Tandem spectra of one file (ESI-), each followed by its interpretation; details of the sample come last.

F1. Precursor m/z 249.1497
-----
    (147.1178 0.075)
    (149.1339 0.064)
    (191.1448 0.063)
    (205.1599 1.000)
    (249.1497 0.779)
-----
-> C15H21O3-; most likely C15H22O3 as [M-H]-. No structure assigned. Confidence 0.99. CE 27.5.
Annotated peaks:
- 249.1497 C15H21O3- precursor
- 205.1599 C14H21O-
- 191.1448 C13H19O-
- 149.1339 C11H17-
- 147.1178 C11H15-

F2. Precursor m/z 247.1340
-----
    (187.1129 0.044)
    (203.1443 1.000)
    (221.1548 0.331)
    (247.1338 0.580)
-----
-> Composition C15H19O3-; not identified further. Confidence 1.00. CE 27.5.
Annotated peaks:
- 247.1338 C15H19O3- precursor
- 203.1443 C14H19O-
- 187.1129 C13H15O-

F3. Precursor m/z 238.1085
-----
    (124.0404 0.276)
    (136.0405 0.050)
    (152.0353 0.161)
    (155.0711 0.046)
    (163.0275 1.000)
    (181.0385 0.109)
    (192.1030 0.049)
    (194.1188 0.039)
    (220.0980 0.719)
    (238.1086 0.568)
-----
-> Composition C12H16NO4-; not identified further. Confidence 1.00. CE 27.5.
Annotated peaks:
- 238.1086 C12H16NO4- precursor
- 220.0980 C12H14NO3-
- 192.1030 C11H14NO2-
- 181.0385 C8H7NO4-•
- 163.0275 C8H5NO3-•
- 155.0711 C8H11O3-
- 152.0353 C7H6NO3-
- 136.0405 C7H6NO2-
- 124.0404 C6H6NO2-

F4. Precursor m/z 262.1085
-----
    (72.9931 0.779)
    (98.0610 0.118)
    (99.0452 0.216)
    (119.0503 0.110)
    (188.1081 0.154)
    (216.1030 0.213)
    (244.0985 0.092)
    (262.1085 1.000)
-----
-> Composition C14H16NO4-; not identified further. Confidence 1.00. CE 27.5.
Annotated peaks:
- 262.1085 C14H16NO4- precursor
- 244.0985 C14H14NO3-
- 216.1030 C13H14NO2-
- 188.1081 C12H14NO-
- 119.0503 C8H7O-
- 99.0452 C5H7O2-
- 98.0610 C5H8NO-
- 72.9931 C2HO3-

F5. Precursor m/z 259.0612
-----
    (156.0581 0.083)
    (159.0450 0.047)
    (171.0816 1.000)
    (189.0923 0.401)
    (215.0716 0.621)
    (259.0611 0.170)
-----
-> Composition C14H11O5-; not identified further. Confidence 1.00. CE 27.5.
Annotated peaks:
- 259.0611 C14H11O5- precursor
- 215.0716 C13H11O3-
- 171.0816 C12H11O-
- 159.0450 C10H7O2-

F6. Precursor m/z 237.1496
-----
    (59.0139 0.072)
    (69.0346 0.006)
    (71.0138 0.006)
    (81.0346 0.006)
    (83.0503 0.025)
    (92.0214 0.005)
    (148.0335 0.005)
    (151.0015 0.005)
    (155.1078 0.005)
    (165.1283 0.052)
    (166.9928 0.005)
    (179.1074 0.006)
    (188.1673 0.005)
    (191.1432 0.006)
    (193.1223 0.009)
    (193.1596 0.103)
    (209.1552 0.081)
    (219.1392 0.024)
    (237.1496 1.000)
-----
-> Composition C14H21O3-; not identified further. Confidence 1.00. CE 27.5.
Annotated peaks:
- 237.1496 C14H21O3- precursor
- 219.1392 C14H19O2-
- 209.1552 C13H21O2-
- 193.1596 C13H21O-
- 179.1074 C11H15O2-
- 165.1283 C11H17O-
- 155.1078 C9H15O2-
- 83.0503 C5H7O-
- 81.0346 C5H5O-
- 71.0138 C3H3O2-
- 69.0346 C4H5O-
- 59.0139 C2H3O2-

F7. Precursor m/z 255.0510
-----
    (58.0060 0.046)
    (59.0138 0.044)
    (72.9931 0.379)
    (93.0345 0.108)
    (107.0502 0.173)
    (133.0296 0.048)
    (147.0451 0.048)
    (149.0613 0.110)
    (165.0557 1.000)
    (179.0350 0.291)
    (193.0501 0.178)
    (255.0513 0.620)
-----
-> Level 2: Piscidic Acid | C11H12O7 | [M-H]- | O=C(O)C(O)C(O)(Cc1ccc(O)cc1)C(=O)O. Belongs to Phenylpropanoic acids. CE 27.5.
Annotated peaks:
- 255.0513 C11H11O7- precursor
- 193.0501 C10H9O4-
- 179.0350 C9H7O4- (piece *C(O)(Cc1ccc(O)cc1)C(=O)O)
- 165.0557 C9H9O3-
- 149.0613 C9H9O2-
- 147.0451 C9H7O2-
- 133.0296 C8H5O2-
- 107.0502 C7H7O- (piece *Cc1ccc(O)cc1)
- 93.0345 C6H5O- (piece *c1ccc(O)cc1)
- 72.9931 C2HO3-
- 59.0138 C2H3O2- acetate or sugar cross-ring ion

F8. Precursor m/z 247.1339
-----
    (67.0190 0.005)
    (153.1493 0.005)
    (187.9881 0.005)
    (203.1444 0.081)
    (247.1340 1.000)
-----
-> Composition C15H19O3-; not identified further. Confidence 1.00. CE 27.5.
Annotated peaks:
- 247.1340 C15H19O3- precursor
- 203.1444 C14H19O-
- 67.0190 C4H3O-

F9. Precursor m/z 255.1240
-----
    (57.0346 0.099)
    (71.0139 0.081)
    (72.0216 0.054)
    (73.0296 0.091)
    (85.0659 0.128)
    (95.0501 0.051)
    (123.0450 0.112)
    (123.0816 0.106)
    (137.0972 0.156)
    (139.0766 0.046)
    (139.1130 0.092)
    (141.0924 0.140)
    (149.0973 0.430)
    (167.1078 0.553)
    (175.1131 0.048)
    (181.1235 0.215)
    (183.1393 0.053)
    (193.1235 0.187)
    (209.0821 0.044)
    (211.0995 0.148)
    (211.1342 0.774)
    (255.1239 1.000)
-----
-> Composition C13H19O5-; not identified further. Confidence 1.00. CE 27.5.
Annotated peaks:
- 255.1239 C13H19O5- precursor
- 211.1342 C12H19O3-
- 209.0821 C11H13O4-
- 193.1235 C12H17O2-
- 183.1393 C11H19O2-
- 181.1235 C11H17O2-
- 175.1131 C12H15O-
- 167.1078 C10H15O2-
- 149.0973 C10H13O-
- 141.0924 C8H13O2-
- 139.1130 C9H15O-
- 139.0766 C8H11O2-
- 137.0972 C9H13O-
- 123.0816 C8H11O-
- 123.0450 C7H7O2-
- 95.0501 C6H7O-
- 85.0659 C5H9O-
- 73.0296 C3H5O2-
- 71.0139 C3H3O2-
- 57.0346 C3H5O-

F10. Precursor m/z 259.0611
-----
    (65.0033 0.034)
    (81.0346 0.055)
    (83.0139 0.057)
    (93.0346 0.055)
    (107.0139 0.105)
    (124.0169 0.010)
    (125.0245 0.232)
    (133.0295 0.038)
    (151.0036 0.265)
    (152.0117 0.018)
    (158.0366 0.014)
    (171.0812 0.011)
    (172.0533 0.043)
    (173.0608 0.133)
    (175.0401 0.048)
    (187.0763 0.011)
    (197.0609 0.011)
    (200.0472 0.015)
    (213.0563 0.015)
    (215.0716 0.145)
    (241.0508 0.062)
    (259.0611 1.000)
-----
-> Composition C14H11O5-; not identified further. Class: Stilbenes. Confidence 1.00. CE 27.5.
Annotated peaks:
- 259.0611 C14H11O5- precursor
- 241.0508 C14H9O4-
- 215.0716 C13H11O3-
- 213.0563 C13H9O3-
- 197.0609 C13H9O2-
- 187.0763 C12H11O2-
- 175.0401 C10H7O3-
- 173.0608 C11H9O2-
- 172.0533 C11H8O2-•
- 171.0812 C12H11O-
- 133.0295 C8H5O2-
- 125.0245 C6H5O3-
- 93.0346 C6H5O-
- 83.0139 C4H3O2-
- 81.0346 C5H5O-
- 65.0033 C4HO-

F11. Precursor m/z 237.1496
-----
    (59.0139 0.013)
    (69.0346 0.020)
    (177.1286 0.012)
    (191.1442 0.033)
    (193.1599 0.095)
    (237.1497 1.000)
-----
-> Composition C14H21O3-; not identified further. Confidence 1.00. CE 27.5.
Annotated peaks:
- 237.1497 C14H21O3- precursor
- 193.1599 C13H21O-
- 191.1442 C13H19O-
- 177.1286 C12H17O-
- 69.0346 C4H5O-
- 59.0139 C2H3O2-

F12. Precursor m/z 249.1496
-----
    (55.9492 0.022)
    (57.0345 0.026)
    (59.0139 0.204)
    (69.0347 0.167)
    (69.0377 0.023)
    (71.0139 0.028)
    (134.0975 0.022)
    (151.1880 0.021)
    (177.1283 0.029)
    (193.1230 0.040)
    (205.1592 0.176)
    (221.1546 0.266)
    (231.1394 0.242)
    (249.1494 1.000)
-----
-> C15H21O3-; most likely C15H22O3 as [M-H]-. No structure assigned. Class: Fatty Acyls. Confidence 0.95. CE 27.5.
Annotated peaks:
- 249.1494 C15H21O3- precursor
- 231.1394 C15H19O2-
- 221.1546 C14H21O2-
- 205.1592 C14H21O-
- 193.1230 C12H17O2-
- 177.1283 C12H17O-
- 71.0139 C3H3O2-
- 69.0347 C4H5O-
- 59.0139 C2H3O2-
- 57.0345 C3H5O-

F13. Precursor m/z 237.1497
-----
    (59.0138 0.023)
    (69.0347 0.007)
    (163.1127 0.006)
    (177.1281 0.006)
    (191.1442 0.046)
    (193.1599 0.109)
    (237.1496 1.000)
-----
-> Composition C14H21O3-; not identified further. Confidence 1.00. CE 27.5.
Annotated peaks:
- 237.1496 C14H21O3- precursor
- 193.1599 C13H21O-
- 191.1442 C13H19O-
- 177.1281 C12H17O-
- 163.1127 C11H15O-
- 69.0347 C4H5O-
- 59.0138 C2H3O2-

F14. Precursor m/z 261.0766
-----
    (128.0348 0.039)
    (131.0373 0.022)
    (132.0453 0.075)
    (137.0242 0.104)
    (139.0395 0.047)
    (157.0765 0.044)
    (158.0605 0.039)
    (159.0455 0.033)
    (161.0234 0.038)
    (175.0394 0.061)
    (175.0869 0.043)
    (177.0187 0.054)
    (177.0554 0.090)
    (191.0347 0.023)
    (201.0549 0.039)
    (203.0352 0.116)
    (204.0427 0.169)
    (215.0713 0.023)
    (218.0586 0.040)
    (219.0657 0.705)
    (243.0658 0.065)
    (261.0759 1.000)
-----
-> Composition C14H13O5-; not identified further. Confidence 1.00. CE 27.5.
Annotated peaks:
- 261.0759 C14H13O5- precursor
- 243.0658 C14H11O4-
- 219.0657 C12H11O4-
- 204.0427 C11H8O4-•
- 203.0352 C11H7O4-
- 177.0554 C10H9O3-
- 177.0187 C9H5O4-
- 175.0394 C10H7O3-
- 159.0455 C10H7O2-
- 139.0395 C7H7O3-
- 137.0242 C7H5O3-

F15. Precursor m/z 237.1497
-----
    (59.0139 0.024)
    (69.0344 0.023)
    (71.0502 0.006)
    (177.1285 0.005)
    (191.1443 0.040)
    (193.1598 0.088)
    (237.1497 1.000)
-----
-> Composition C14H21O3-; not identified further. Confidence 1.00. CE 27.5.
Annotated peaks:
- 237.1497 C14H21O3- precursor
- 193.1598 C13H21O-
- 191.1443 C13H19O-
- 177.1285 C12H17O-
- 71.0502 C4H7O-
- 69.0344 C4H5O-
- 59.0139 C2H3O2-

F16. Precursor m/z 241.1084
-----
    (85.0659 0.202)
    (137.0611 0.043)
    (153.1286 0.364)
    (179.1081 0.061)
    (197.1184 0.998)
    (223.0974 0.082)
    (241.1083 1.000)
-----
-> C12H17O5-; most likely C12H18O5 as [M-H]-. No structure assigned. Confidence 0.96. CE 27.5.
Annotated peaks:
- 241.1083 C12H17O5- precursor
- 223.0974 C12H15O4-
- 197.1184 C11H17O3-
- 179.1081 C11H15O2-
- 153.1286 C10H17O-
- 137.0611 C8H9O2-
- 85.0659 C5H9O-

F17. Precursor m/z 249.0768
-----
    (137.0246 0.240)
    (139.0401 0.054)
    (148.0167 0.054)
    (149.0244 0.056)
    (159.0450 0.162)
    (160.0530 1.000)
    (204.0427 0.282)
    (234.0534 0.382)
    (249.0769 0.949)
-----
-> Composition C13H13O5-; not identified further. Confidence 0.99. CE 27.5.
Annotated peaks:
- 249.0769 C13H13O5- precursor
- 234.0534 C12H10O5-•
- 204.0427 C11H8O4-•
- 160.0530 C10H8O2-•
- 159.0450 C10H7O2-
- 149.0244 C8H5O3-
- 139.0401 C7H7O3-
- 137.0246 C7H5O3-

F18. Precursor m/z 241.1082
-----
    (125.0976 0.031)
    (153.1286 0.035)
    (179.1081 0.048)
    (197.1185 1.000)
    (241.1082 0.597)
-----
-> C12H17O5-; most likely C12H18O5 as [M-H]-. No structure assigned. Confidence 1.00. CE 27.5.
Annotated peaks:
- 241.1082 C12H17O5- precursor
- 197.1185 C11H17O3-
- 179.1081 C11H15O2-

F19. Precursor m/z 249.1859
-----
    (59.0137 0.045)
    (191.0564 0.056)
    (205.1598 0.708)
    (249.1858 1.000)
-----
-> C16H25O2-; most likely C16H26O2 as [M-H]-. No structure assigned. Confidence 0.97. CE 27.5.
Chance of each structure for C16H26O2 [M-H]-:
- 0.15 Triton X-100, CC(C)(C)CC(C)(C)c1ccc(OCCO)cc1
- 0.85 other
Annotated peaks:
- 249.1858 C16H25O2- precursor
- 205.1598 C14H21O-
- 59.0137 C2H3O2-

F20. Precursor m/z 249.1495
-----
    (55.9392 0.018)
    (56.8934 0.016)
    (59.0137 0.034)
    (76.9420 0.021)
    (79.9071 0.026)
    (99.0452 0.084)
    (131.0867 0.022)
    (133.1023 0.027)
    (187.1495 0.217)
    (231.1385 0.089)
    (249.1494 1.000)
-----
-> C15H21O3-; most likely C15H22O3 as [M-H]-. No structure assigned. Confidence 0.98. CE 27.5.
Chance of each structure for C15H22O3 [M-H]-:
- 0.23 10-hydroxy-3,7,11-trimethyldodeca-2,4,6,11-tetraenoic acid, C=C(C)C(O)CCC(C)=CC=CC(C)=CC(=O)O
- 0.05 CC(C)=CCCC(=CC=CC(C)=CC(=O)O)CO
- 0.04 4'-hydroxy-y-ionylideneacetic acid, C=C1CC(O)CC(C)(C)C1C=CC(C)=CC(=O)O
- 0.68 other
Annotated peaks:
- 249.1494 C15H21O3- precursor
- 231.1385 C15H19O2-
- 187.1495 C14H19-
- 133.1023 C10H13-
- 131.0867 C10H11-
- 99.0452 C5H7O2-
- 59.0137 C2H3O2-

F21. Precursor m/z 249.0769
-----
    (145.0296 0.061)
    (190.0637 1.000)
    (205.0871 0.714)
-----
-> Composition C13H13O5-; not identified further. Confidence 0.99. CE 27.5.
Annotated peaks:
- 205.0871 C12H13O3-
- 190.0637 C11H10O3-•
- 145.0296 C9H5O2-

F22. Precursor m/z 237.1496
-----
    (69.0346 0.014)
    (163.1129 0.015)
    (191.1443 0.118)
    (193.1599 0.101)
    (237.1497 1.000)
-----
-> Composition C14H21O3-; not identified further. Confidence 1.00. CE 27.5.
Annotated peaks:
- 237.1497 C14H21O3- precursor
- 193.1599 C13H21O-
- 191.1443 C13H19O-
- 163.1129 C11H15O-
- 69.0346 C4H5O-

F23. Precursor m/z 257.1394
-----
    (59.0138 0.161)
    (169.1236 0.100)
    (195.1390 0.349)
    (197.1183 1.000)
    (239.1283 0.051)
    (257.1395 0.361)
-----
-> Composition C13H21O5-; not identified further. Class: Hydroxy acids and derivatives. Confidence 1.00. CE 27.5.
Annotated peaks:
- 257.1395 C13H21O5- precursor
- 239.1283 C13H19O4-
- 197.1183 C11H17O3-
- 195.1390 C12H19O2-
- 169.1236 C10H17O2-
- 59.0138 C2H3O2-

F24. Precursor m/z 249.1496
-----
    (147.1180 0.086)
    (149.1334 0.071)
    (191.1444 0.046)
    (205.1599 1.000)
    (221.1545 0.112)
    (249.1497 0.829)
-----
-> C15H21O3-; most likely C15H22O3 as [M-H]-. No structure assigned. Confidence 0.99. CE 27.5.
Annotated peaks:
- 249.1497 C15H21O3- precursor
- 221.1545 C14H21O2-
- 205.1599 C14H21O-
- 191.1444 C13H19O-
- 149.1334 C11H17-
- 147.1180 C11H15-

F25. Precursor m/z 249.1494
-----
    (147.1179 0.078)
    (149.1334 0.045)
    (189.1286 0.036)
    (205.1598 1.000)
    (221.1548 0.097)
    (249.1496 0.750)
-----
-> C15H21O3-; most likely C15H22O3 as [M-H]-. No structure assigned. Confidence 0.99. CE 27.5.
Annotated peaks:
- 249.1496 C15H21O3- precursor
- 221.1548 C14H21O2-
- 205.1598 C14H21O-
- 149.1334 C11H17-
- 147.1179 C11H15-

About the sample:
Study organism: Taxus wallichiana var. chinensis
Acquired on: Q Exactive
Title: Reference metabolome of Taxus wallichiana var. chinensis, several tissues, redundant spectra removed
